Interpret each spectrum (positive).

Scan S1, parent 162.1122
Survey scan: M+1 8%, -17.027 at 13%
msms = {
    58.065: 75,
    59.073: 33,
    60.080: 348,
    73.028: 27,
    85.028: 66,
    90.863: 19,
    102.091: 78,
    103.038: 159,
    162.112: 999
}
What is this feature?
Composition C7H16NO3+; not identified further. Class: Organonitrogen compounds. It comes off at 8.6 min. CE 35.
Annotated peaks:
  58.065 C3H8N+
  60.080 C3H10N+
  73.028 C3H5O2+ (loss of C4H11NO)
  85.028 C4H5O2+ (loss of C3H11NO)
  102.091 C5H12NO+ (loss of C2H4O2)
  103.038 C4H7O3+ (loss of C3H9N)
  162.112 C7H16NO3+ (precursor)

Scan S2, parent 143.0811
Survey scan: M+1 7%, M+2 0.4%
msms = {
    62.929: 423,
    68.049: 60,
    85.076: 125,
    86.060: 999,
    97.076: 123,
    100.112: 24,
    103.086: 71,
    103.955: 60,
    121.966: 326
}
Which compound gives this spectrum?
Composition C6H11N2O2+; not identified further. It comes off at 8.6 min. CE 35.
Annotated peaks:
  68.049 C4H6N+ (loss of C2H5NO2)
  85.076 C4H9N2+ (loss of C2H2O2)
  86.060 C4H8NO+ (loss of C2H3NO)
  97.076 C5H9N2+ (loss of CH2O2)

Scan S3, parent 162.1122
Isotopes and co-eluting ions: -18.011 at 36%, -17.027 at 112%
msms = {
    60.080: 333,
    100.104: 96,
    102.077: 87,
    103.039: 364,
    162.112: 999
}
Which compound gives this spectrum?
Composition C7H16NO3+; not identified further. It comes off at 8.6 min. CE 35.
Annotated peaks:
  60.080 C3H10N+
  103.039 C4H7O3+ (loss of C3H9N)
  162.112 C7H16NO3+ (precursor)

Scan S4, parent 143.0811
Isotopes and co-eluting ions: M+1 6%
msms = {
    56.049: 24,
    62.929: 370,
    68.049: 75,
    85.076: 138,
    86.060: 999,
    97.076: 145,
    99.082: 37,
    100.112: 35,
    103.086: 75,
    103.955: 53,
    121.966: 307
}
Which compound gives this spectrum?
Composition C6H11N2O2+; not identified further. It comes off at 8.6 min. CE 35.
Annotated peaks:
  68.049 C4H6N+ (loss of C2H5NO2)
  85.076 C4H9N2+ (loss of C2H2O2)
  86.060 C4H8NO+ (loss of C2H3NO)
  97.076 C5H9N2+ (loss of CH2O2)

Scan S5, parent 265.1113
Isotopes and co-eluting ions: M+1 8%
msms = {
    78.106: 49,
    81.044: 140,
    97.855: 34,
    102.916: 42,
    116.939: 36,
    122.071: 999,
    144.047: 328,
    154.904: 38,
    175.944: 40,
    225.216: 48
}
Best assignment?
Composition C12H17N4OS+; not identified further. Class: Diazines. It comes off at 8.7 min. CE 35.
Annotated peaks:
  81.044 C4H5N2+
  122.071 C6H8N3+
  144.047 C6H10NOS+

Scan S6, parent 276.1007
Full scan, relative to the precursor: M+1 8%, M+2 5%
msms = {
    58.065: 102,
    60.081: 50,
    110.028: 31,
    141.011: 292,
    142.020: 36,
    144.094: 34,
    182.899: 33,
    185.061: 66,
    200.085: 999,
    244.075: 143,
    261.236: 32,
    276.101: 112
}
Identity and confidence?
Ion C10H18N3O4S+; neutral C10H17N3O4S, RDBE 4; structure open. It comes off at 8.7 min. CE 35.
Annotated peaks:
  58.065 C3H8N+
  60.081 C3H10N+
  141.011 C5H5N2OS+
  200.085 C8H14N3OS+ (loss of C2H4O3)
  244.075 C9H14N3O3S+ (loss of CH4O)
  276.101 C10H18N3O4S+ (precursor)

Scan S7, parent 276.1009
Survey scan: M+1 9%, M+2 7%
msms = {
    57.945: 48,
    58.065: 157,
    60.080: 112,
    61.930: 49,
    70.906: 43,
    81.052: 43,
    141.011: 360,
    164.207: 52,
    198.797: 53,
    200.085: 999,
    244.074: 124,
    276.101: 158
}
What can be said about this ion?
Best formula C10H17N3O4S as [M+H]+; not identified further. It comes off at 8.9 min. CE 35.
Annotated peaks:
  58.065 C3H8N+
  60.080 C3H10N+
  141.011 C5H5N2OS+
  200.085 C8H14N3OS+ (loss of C2H4O3)
  244.074 C9H14N3O3S+ (loss of CH4O)
  276.101 C10H18N3O4S+ (precursor)

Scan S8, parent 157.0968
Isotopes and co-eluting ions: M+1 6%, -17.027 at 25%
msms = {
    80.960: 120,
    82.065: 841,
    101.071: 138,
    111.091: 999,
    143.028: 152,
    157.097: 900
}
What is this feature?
C7H13N2O2+; most likely C7H12N2O2 as [M+H]+. No structure assigned. It comes off at 8.9 min. CE 35.
Annotated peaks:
  82.065 C5H8N+ (loss of C2H5NO2)
  101.071 C4H9N2O+ (loss of C3H4O)
  111.091 C6H11N2+ (loss of CH2O2)
  157.097 C7H13N2O2+ (precursor)
Structure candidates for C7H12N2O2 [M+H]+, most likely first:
  2-ethyl-1,4,5,6-tetrahydropyrimidine-6-carboxylic acid, CCC1=NCCC(C(=O)O)N1 0.15
  3,8-diazabicyclo[3.2.1]octane-2-carboxylic acid, O=C(O)C1NCC2CCC1N2 0.05
  other 0.80

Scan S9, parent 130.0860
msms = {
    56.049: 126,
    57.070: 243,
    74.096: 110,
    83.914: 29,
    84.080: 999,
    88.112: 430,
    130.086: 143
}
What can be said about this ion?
C6H12NO2+; most likely C6H11NO2 as [M+H]+. No structure assigned. Class: Carboxylic acids and derivatives. It comes off at 9.0 min. CE 35.
Annotated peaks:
  56.049 C3H6N+ (loss of C3H6O2)
  57.070 C4H9+ (loss of C2H3NO2)
  74.096 C4H12N+ (loss of C2O2)
  84.080 C5H10N+ (loss of CH2O2)
  130.086 C6H12NO2+ (precursor)

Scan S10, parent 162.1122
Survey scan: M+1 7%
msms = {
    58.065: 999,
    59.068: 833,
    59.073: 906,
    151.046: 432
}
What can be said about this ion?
Composition C7H16NO3+; not identified further. It comes off at 9.0 min. CE 35.
Annotated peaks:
  58.065 C3H8N+

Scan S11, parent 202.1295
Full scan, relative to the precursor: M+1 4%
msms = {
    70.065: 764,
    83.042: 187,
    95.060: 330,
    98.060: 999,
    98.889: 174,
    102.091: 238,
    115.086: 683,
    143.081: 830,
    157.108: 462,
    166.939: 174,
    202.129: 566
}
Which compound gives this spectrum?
C7H16N5O2+; most likely C7H15N5O2 as [M+H]+. No structure assigned. Class: Carboxylic acids and derivatives. It comes off at 9.1 min. CE 35.
Annotated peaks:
  70.065 C4H8N+
  95.060 C5H7N2+
  98.060 C5H8NO+
  102.091 C5H12NO+
  115.086 C5H11N2O+ (loss of C2H5N3O)
  143.081 C6H11N2O2+ (loss of CH5N3)
  157.108 C6H13N4O+ (loss of CH3NO)
  202.129 C7H16N5O2+ (precursor)
Structure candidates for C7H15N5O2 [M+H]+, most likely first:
  NC(N)=NCCCC(N)C(=O)NC=O (in silico) 0.08
  5-(diaminomethylideneamino)-2-formamidopentanamide, NC(=O)C(CCCN=C(N)N)NC=O (in silico) 0.07
  2-(diaminomethylideneamino)-5-formamidopentanamide, NC(=O)C(CCCNC=O)N=C(N)N 0.03
  other 0.82

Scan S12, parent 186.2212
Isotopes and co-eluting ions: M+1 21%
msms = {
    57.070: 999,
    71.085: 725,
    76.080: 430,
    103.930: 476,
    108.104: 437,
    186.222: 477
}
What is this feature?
Composition C12H28N+; not identified further. Class: Organonitrogen compounds. It comes off at 9.1 min. CE 35.
Annotated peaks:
  57.070 C4H9+
  71.085 C5H11+
  186.222 C12H28N+ (precursor)

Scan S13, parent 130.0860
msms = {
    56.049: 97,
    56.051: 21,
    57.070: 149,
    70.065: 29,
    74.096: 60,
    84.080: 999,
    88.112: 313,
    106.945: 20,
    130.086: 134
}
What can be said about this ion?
C6H12NO2+; most likely C6H11NO2 as [M+H]+. No structure assigned. Class: Carboxylic acids and derivatives. It comes off at 9.1 min. CE 35.
Annotated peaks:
  56.049 C3H6N+ (loss of C3H6O2)
  57.070 C4H9+ (loss of C2H3NO2)
  74.096 C4H12N+ (loss of C2O2)
  84.080 C5H10N+ (loss of CH2O2)
  130.086 C6H12NO2+ (precursor)

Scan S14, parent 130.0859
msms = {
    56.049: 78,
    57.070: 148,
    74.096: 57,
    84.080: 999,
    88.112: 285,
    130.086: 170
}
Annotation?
C6H12NO2+; most likely C6H11NO2 as [M+H]+. No structure assigned. Class: Carboxylic acids and derivatives. It comes off at 9.1 min. CE 35.
Annotated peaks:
  56.049 C3H6N+ (loss of C3H6O2)
  57.070 C4H9+ (loss of C2H3NO2)
  74.096 C4H12N+ (loss of C2O2)
  84.080 C5H10N+ (loss of CH2O2)
  130.086 C6H12NO2+ (precursor)

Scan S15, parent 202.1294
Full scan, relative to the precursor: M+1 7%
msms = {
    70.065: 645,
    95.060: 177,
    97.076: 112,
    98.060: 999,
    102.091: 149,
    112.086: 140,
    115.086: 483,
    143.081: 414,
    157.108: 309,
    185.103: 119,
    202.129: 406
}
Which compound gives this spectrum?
C7H16N5O2+; most likely C7H15N5O2 as [M+H]+. No structure assigned. Class: Carboxylic acids and derivatives. It comes off at 9.1 min. CE 35.
Annotated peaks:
  70.065 C4H8N+
  95.060 C5H7N2+
  97.076 C5H9N2+
  98.060 C5H8NO+
  102.091 C5H12NO+
  112.086 C5H10N3+ (loss of C2H6N2O2)
  115.086 C5H11N2O+ (loss of C2H5N3O)
  143.081 C6H11N2O2+ (loss of CH5N3)
  157.108 C6H13N4O+ (loss of CH3NO)
  185.103 C7H13N4O2+ (loss of NH3)
  202.129 C7H16N5O2+ (precursor)
Structure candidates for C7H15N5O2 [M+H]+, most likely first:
  NC(N)=NCCCC(N)C(=O)NC=O (in silico) 0.08
  5-(diaminomethylideneamino)-2-formamidopentanamide, NC(=O)C(CCCN=C(N)N)NC=O (in silico) 0.07
  2-(diaminomethylideneamino)-5-formamidopentanamide, NC(=O)C(CCCNC=O)N=C(N)N 0.03
  other 0.82

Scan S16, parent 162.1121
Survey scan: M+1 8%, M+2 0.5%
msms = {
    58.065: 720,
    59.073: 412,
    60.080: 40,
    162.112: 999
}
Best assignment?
Composition C7H16NO3+; not identified further. It comes off at 9.2 min. CE 35.
Annotated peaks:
  58.065 C3H8N+
  60.080 C3H10N+
  162.112 C7H16NO3+ (precursor)

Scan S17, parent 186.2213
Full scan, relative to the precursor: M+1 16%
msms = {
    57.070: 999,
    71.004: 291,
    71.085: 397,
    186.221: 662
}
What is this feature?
Composition C12H28N+; not identified further. Class: Organonitrogen compounds. It comes off at 9.2 min. CE 35.
Annotated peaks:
  57.070 C4H9+
  71.085 C5H11+
  186.221 C12H28N+ (precursor)

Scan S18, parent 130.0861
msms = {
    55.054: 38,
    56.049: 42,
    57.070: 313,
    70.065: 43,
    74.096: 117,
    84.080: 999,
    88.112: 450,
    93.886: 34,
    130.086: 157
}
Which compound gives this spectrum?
C6H12NO2+; most likely C6H11NO2 as [M+H]+. No structure assigned. It comes off at 9.2 min. CE 35.
Annotated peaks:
  56.049 C3H6N+ (loss of C3H6O2)
  57.070 C4H9+ (loss of C2H3NO2)
  70.065 C4H8N+ (loss of C2H4O2)
  74.096 C4H12N+ (loss of C2O2)
  84.080 C5H10N+ (loss of CH2O2)
  130.086 C6H12NO2+ (precursor)
Structure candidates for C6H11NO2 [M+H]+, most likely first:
  2-iminohexanoic acid, CCCCC(=N)C(=O)O 0.04
  2-imino-3-methylpentanoic acid, CCC(C)C(=N)C(=O)O 0.04
  Pipecolic acid, O=C(O)C1CCCCN1 0.03
  other 0.89

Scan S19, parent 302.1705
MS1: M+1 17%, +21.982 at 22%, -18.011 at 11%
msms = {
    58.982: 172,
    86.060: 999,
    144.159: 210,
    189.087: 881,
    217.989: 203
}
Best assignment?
Composition C13H24N3O5+; not identified further. Class: Carboxylic acids and derivatives. It comes off at 9.3 min. CE 35.
Annotated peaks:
  86.060 C4H8NO+
  189.087 C7H13N2O4+
Structure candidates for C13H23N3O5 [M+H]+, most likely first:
  CCC(C)C(N)C(=O)N1CC(O)CC1C(=O)NCC(=O)O (in silico) 0.11
  other 0.89

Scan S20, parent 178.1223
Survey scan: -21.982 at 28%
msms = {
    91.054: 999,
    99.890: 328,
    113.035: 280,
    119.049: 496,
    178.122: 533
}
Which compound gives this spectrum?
Composition C11H16NO+; not identified further. It comes off at 9.3 min. CE 35.
Annotated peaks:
  91.054 C7H7+ (loss of C4H9NO)
  119.049 C8H7O+ (loss of C3H9N)
  178.122 C11H16NO+ (precursor)

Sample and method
Organism: Homo sapiens
Mass spectrometer: Obitrap ID-X Tribrid
Sample: clinical group: deceased body donor; material: tibial bone; time: 219 days post-mortem; method: HILIC, positive ESI, metabolomics; decomposition stage: Skeletonised
Dataset: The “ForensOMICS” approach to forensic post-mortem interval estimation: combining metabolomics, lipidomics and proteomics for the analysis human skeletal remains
